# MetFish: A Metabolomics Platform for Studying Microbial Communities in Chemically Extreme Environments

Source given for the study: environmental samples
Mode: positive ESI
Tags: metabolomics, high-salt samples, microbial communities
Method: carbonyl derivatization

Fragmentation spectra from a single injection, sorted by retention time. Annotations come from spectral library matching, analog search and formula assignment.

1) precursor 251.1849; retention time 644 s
(89.060,100.0) [C4H9O2+]
(236.061,25.1)
(237.045,21.5)
(57.071,20.0) [C4H9+]
(133.086,13.7) [C6H13O3+]
(101.096,10.1) [C6H13O+]
(116.053,7.1)
(172.115,6.0)
(222.058,6.0)
(55.055,5.4) [C4H7+]
(73.065,4.7) [C4H9O+]
(83.086,4.0) [C6H11+]
Call: Level 3: C12H26O5 | [M+H]+ | Tetraethyleneglycol monobutyl ether or isomer | CCCCOCCOCCOCCOCCO

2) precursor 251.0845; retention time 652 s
(251.085,100.0) [C12H15N2O2S+ (precursor)]
(236.061,81.5)
(89.060,15.8)
(116.053,7.0) [C5H10NS+]
(172.115,6.2)
(237.065,5.5)
(57.071,5.1) [C4H9+]
(237.045,4.0)
(171.104,3.9)
(170.097,3.8)
(133.086,2.6)
(59.991,1.9)
Call: C12H14N2O2S, seen as [M+H]+; assigned to Dansylamide, CN(C)c1cccc2c(S(N)(=O)=O)cccc12. Likely class: Naphthalenes. (p = 0.90).
Possible structures for C12H14N2O2S [M+H]+ (probability): Dansylamide, CN(C)c1cccc2c(S(N)(=O)=O)cccc12 0.90; none of these 0.10

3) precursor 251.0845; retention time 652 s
(251.085,100.0) [C12H15N2O2S+ (precursor)]
(236.061,84.3)
(89.060,14.6)
(116.053,6.3) [C5H10NS+]
(237.066,6.2)
(171.104,5.4)
(57.071,5.1) [C4H9+]
(170.096,4.2)
(172.116,3.7)
(237.042,3.6)
(101.097,2.2)
(133.086,2.1)
(172.100,1.9)
(157.076,1.9)
Call: C12H14N2O2S, seen as [M+H]+; assigned to Dansylamide, CN(C)c1cccc2c(S(N)(=O)=O)cccc12. Likely class: Naphthalenes. (p = 0.91).
Possible structures for C12H14N2O2S [M+H]+ (probability): Dansylamide, CN(C)c1cccc2c(S(N)(=O)=O)cccc12 0.91; none of these 0.09

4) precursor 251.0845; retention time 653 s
(251.085,100.0) [C12H15N2O2S+ (precursor)]
(236.061,86.9)
(89.060,13.1)
(237.065,7.2)
(116.053,6.1) [C5H10NS+]
(57.071,5.1) [C4H9+]
(171.104,4.3)
(237.044,3.8)
(172.116,3.8)
(170.096,3.7)
(133.086,2.1)
(172.100,2.0)
Call: C12H14N2O2S, seen as [M+H]+; assigned to Dansylamide, CN(C)c1cccc2c(S(N)(=O)=O)cccc12. Likely class: Naphthalenes. (p = 0.91).
Possible structures for C12H14N2O2S [M+H]+ (probability): Dansylamide, CN(C)c1cccc2c(S(N)(=O)=O)cccc12 0.91; none of these 0.09

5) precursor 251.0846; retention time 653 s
(251.085,100.0) [C12H15N2O2S+ (precursor)]
(236.061,89.7)
(89.060,11.1)
(237.064,5.7)
(116.053,5.7) [C5H10NS+]
(171.104,5.2)
(57.071,4.1) [C4H9+]
(170.096,3.9)
(237.044,3.5)
(172.116,3.0)
(157.076,2.0)
Call: The ion is C12H15N2O2S+. Likely class: Naphthalenes. (p = 1.00)

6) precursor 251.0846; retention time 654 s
(251.085,100.0) [C12H15N2O2S+ (precursor)]
(236.061,88.5)
(89.060,8.7)
(237.065,6.2)
(171.104,5.9)
(116.053,4.6) [C5H10NS+]
(170.096,3.7)
(57.071,3.1)
(157.076,2.3)
(172.115,2.2)
(237.045,2.1)
Call: C12H14N2O2S, seen as [M+H]+; assigned to Dansylamide, CN(C)c1cccc2c(S(N)(=O)=O)cccc12. Likely class: Naphthalenes. (p = 0.91).
Possible structures for C12H14N2O2S [M+H]+ (probability): Dansylamide, CN(C)c1cccc2c(S(N)(=O)=O)cccc12 0.91; none of these 0.09

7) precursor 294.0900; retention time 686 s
(171.104,100.0)
(203.094,42.2)
(174.091,23.4)
(236.074,22.2)
(294.090,20.1) [C13H16N3O3S+ (precursor)]
(170.096,14.8)
(160.076,8.8) [C10H10NO+]
(172.108,8.2)
(175.099,5.4)
(132.081,4.4) [C9H10N+]
(204.098,3.6)
(234.058,3.5)
(156.081,3.0)
(188.070,2.9)
(279.067,2.6)
(202.086,2.1)
Call: C13H16N3O3S+; most likely C13H15N3O3S as [M+H]+. No structure assigned. Likely class: Naphthalenes. (p = 0.98).
Possible structures for C13H15N3O3S [M+H]+ (probability): CN(C)c1cccc2c(S(=O)(=O)NNC=O)cccc12 (in silico) 0.13; none of these 0.87

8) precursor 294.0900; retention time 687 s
(171.104,100.0)
(203.094,37.7)
(174.091,22.9)
(236.074,21.0)
(294.090,19.3) [C13H16N3O3S+ (precursor)]
(170.096,16.3)
(160.076,9.1) [C10H10NO+]
(172.108,6.4)
(175.099,4.7)
(132.081,4.6) [C9H10N+]
(279.068,3.0)
(188.070,2.9)
(204.097,2.7)
(234.058,2.7)
(156.080,2.5)
(202.086,2.0)
Call: C13H16N3O3S+; most likely C13H15N3O3S as [M+H]+. No structure assigned. Likely class: Naphthalenes. (p = 0.98).
Possible structures for C13H15N3O3S [M+H]+ (probability): CN(C)c1cccc2c(S(=O)(=O)NNC=O)cccc12 (in silico) 0.13; none of these 0.87
